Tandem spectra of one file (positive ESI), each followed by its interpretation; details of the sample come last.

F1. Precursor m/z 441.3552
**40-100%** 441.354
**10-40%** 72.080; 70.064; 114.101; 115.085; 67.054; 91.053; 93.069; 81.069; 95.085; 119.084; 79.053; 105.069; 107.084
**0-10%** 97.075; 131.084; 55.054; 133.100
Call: C27H45N4O+; most likely C27H44N4O as [M+H]+. No structure assigned. (p = 0.91). RT = 401 s

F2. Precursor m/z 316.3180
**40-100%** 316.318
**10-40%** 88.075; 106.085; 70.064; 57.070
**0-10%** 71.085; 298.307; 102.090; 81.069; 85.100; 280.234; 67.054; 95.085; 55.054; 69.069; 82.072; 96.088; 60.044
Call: The ion is C19H42NO2+. (p = 1.00). RT = 402 s

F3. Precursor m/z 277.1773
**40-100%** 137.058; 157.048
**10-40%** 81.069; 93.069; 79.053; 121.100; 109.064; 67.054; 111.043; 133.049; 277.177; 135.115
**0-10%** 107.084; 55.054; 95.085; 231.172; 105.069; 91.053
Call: The ion is C17H25O3+. (p = 1.00). RT = 403 s

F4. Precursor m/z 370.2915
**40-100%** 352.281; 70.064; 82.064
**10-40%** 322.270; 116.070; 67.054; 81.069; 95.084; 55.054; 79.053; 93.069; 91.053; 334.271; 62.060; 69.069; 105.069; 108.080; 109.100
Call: The ion is C21H40NO4+. (p = 1.00). RT = 405 s

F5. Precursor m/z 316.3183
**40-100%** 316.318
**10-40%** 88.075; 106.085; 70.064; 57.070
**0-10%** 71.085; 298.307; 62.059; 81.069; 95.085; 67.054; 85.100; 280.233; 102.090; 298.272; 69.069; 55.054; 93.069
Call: The ion is C19H42NO2+. (p = 1.00). RT = 406 s

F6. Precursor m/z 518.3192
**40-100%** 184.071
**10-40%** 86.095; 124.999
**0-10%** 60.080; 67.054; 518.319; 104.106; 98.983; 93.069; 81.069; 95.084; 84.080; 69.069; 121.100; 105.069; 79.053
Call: Level 3: C26H48NO7P | [M+H]+ | LPC 18:3 or isomer. Double-bond position and branching are not determined. RT = 407 s

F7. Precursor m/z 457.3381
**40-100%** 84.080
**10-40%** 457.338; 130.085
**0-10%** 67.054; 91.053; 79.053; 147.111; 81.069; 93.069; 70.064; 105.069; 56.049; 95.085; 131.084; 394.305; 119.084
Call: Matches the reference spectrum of FA 22:6 amide of lysine: C28H44N2O3, ion [M+H]+. Double-bond position and branching are not determined. RT = 408 s

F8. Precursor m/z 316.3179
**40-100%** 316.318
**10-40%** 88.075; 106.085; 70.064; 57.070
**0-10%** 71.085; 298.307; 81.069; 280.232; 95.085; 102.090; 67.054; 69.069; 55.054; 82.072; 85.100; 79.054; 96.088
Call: The ion is C19H42NO2+. (p = 1.00). RT = 410 s

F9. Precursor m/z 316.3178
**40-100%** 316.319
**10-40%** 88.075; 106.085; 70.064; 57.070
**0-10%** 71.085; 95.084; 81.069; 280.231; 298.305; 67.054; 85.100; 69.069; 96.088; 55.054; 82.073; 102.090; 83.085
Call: The ion is C19H42NO2+. (p = 1.00). RT = 414 s

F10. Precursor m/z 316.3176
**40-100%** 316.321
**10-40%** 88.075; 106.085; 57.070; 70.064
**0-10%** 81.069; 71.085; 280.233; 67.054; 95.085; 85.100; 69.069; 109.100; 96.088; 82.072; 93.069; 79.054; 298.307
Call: The ion is C19H42NO2+. (p = 1.00). RT = 417 s

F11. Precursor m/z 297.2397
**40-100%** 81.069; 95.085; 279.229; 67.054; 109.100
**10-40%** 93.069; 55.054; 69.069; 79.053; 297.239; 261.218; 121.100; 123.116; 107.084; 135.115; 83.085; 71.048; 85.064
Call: Ion formula probably C18H33O3+. This ion alone may not settle the call. (p = 0.78). RT = 418 s

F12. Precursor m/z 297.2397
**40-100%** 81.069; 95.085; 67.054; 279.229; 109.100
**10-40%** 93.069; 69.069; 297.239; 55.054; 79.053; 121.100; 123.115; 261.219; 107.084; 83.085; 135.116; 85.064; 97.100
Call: Ion formula probably C18H33O3+. This ion alone may not settle the call. (p = 0.62). RT = 422 s

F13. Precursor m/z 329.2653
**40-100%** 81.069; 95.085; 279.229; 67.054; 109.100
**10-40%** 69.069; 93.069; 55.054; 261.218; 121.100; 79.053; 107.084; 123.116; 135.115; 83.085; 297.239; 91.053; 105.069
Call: The ion is C19H37O4+. This ion alone may not settle the call. (p = 0.93). RT = 422 s

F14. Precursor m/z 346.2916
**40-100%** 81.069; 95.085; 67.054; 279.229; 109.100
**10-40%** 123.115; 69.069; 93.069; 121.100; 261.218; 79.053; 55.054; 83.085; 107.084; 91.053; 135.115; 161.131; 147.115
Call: C19H40NO4+; most likely C19H36O4 as [M+NH4]+. No structure assigned. (p = 0.94). RT = 423 s

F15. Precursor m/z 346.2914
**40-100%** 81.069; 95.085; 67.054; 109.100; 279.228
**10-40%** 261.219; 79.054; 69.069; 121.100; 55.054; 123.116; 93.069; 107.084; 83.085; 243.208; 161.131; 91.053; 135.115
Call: C19H40NO4+; most likely C19H36O4 as [M+NH4]+. No structure assigned. (p = 0.94). RT = 426 s

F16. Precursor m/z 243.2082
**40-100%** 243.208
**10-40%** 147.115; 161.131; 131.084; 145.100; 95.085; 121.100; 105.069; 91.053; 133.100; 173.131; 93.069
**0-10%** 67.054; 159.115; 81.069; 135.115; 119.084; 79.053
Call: The ion is C18H27+. (p = 1.00). RT = 427 s

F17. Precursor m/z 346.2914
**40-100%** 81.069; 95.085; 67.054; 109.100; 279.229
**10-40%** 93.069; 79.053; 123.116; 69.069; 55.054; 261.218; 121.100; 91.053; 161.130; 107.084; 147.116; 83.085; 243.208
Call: C19H40NO4+; most likely C19H36O4 as [M+NH4]+. No structure assigned. (p = 0.94). RT = 430 s

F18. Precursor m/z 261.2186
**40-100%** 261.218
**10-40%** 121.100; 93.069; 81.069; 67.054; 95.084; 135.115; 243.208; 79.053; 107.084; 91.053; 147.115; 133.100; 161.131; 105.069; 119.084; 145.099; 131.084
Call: The ion is C18H29O+. (p = 1.00). RT = 430 s

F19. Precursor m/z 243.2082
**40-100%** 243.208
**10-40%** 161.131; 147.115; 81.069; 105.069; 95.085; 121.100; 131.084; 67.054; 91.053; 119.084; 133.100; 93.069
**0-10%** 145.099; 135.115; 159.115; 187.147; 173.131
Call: The ion is C18H27+. (p = 1.00). RT = 431 s

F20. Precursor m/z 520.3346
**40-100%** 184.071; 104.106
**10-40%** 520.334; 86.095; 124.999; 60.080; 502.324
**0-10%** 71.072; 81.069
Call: Lipid LPC 18:2 (C26H50NO7P, [M+H]+), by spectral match. The chain is known only by its carbons and double bonds. RT = 435 s

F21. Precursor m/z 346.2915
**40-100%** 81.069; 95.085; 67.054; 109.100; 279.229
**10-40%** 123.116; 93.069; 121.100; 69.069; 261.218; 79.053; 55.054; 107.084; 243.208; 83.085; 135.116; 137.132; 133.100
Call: C19H40NO4+; most likely C19H36O4 as [M+NH4]+. No structure assigned. (p = 0.94). RT = 437 s

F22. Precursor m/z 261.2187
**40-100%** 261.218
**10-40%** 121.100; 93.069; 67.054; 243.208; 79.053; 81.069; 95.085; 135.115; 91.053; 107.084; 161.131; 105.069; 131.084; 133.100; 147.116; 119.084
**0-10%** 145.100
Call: The ion is C18H29O+. (p = 1.00). RT = 438 s

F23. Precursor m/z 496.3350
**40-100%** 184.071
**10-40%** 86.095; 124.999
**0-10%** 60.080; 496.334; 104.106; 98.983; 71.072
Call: The ion is C24H51NO7P+. (p = 1.00). RT = 439 s

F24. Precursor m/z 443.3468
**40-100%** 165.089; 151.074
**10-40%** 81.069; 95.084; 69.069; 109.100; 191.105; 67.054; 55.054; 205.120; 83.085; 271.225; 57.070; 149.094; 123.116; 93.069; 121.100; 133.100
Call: The ion is C29H47O3+. Class: Prenol lipids. (p = 1.00). RT = 440 s.
Possible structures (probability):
  0.17 13'-carboxy-alpha-tocopherol, Cc1c(C)c2c(c(C)c1O)CCC(C)(CCCC(C)CCCC(C)CCCC(C)C(=O)O)O2 as [M+H-H2O]+
  0.06 CC(C)=CCCC(C)=CCCC(C)=CCCC(C)(O)CCc1c(C)c(O)c(C)c(C)c1O as [M+H]+
  0.04 CC(C=O)=CCCC(C)CCCC(C)CCCC1(C)CCc2c(C)c(O)c(C)c(C)c2O1 as [M+H]+ (in silico)
  0.73 other

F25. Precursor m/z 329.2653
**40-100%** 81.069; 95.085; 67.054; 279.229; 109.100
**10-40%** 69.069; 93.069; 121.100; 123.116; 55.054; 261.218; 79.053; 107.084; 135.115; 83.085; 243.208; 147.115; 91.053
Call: The ion is C19H37O4+. This ion alone may not settle the call. (p = 0.90). RT = 441 s

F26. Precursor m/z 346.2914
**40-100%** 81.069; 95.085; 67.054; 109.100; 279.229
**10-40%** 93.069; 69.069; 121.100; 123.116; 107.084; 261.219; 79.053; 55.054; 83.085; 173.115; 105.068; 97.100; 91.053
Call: C19H40NO4+; most likely C19H36O4 as [M+NH4]+. No structure assigned. (p = 0.94). RT = 441 s

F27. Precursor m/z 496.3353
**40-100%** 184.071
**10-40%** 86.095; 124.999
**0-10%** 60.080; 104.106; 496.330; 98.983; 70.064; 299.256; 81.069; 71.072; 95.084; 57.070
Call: C24H51NO7P, seen as [M]+: LPC 16:0. Branching and the place of the chain on the backbone are not determined. RT = 443 s

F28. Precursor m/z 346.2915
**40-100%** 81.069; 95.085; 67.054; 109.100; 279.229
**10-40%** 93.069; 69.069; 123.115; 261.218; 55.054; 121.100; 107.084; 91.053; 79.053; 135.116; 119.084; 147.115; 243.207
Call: C19H40NO4+; most likely C19H36O4 as [M+NH4]+. No structure assigned. (p = 0.94). RT = 445 s

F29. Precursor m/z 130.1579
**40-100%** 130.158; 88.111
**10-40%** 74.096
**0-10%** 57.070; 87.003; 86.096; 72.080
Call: The ion is C8H20N+. (p = 1.00). RT = 445 s

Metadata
Sample origin: Mus musculus
Instrument: Q Exactive
Strain: C57BL/6J
Method: Q Exactive
Material: feces
Project: Hyperglycemic Gut Antibiotic Resilience
